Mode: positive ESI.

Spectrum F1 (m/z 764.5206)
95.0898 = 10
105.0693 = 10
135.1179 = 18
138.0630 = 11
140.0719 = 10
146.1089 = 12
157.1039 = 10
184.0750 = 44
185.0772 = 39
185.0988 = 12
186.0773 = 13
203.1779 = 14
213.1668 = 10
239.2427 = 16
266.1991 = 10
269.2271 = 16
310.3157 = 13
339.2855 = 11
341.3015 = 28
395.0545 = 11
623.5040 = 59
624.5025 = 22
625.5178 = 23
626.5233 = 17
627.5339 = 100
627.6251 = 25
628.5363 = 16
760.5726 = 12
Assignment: Assigned ions: 627.5339 C41H71O4+, 625.5178 C41H69O4+, 269.2271 C20H29+, 105.0693 C8H9+. The ion is C43H75NO8P+. Class: Glycerophospholipids. tR 7.3 min.

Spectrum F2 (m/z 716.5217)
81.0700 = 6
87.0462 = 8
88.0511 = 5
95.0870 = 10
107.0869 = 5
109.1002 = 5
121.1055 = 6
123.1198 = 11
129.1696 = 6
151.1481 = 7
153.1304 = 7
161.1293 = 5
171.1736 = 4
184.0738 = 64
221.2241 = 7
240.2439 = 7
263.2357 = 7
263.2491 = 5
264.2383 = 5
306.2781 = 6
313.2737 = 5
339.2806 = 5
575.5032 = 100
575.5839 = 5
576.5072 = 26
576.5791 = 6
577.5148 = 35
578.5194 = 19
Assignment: Fragments: 575.5032 C37H67O4+, 263.2357 C18H31O+, 151.1481 C11H19+. The ion is C39H75NO8P+. Class: Glycerophospholipids. tR 10.2 min.

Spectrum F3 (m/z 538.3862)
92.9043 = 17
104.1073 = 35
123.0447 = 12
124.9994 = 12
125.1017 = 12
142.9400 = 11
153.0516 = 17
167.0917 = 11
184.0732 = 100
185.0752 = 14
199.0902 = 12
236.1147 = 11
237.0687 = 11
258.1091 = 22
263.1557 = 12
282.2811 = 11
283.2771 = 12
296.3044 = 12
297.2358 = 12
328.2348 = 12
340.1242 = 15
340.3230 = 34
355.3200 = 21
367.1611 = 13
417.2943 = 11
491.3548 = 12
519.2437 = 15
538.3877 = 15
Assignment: Assigned ions: 355.3200 C22H43O3+, 340.3230 C21H42NO2+, 258.1091 C8H21NO6P+, 104.1073 C5H14NO+. LPC 19:0, C27H56NO7P, [M+H]+; lysophosphatidylcholine by its class-specific fragments. tR 7.8 min.

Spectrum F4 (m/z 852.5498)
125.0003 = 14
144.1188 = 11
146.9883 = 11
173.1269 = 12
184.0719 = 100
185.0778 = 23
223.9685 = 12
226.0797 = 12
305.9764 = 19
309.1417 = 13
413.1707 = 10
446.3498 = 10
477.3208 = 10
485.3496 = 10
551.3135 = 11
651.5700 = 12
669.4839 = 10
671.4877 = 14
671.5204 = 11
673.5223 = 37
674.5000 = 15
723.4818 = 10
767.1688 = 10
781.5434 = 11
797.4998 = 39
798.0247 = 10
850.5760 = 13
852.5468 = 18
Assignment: Peaks explained: 651.5700 C44H75O3+, 551.3135 C30H48O7P+, 125.0003 C2H6O4P+. Fragments are those of a phosphatidylcholine. Mass fits PC 42:11, C50H78NO8P, as [M+H]+. tR 10.1 min.

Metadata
Source: Mus musculus
Acquired on: maXis
Run details: genotype: specific pathogen free; extract: ethanol-water (9:1); sex: female; method: extraction ethanol-water (9:1); C18 positive ESI; health: healthy
Study: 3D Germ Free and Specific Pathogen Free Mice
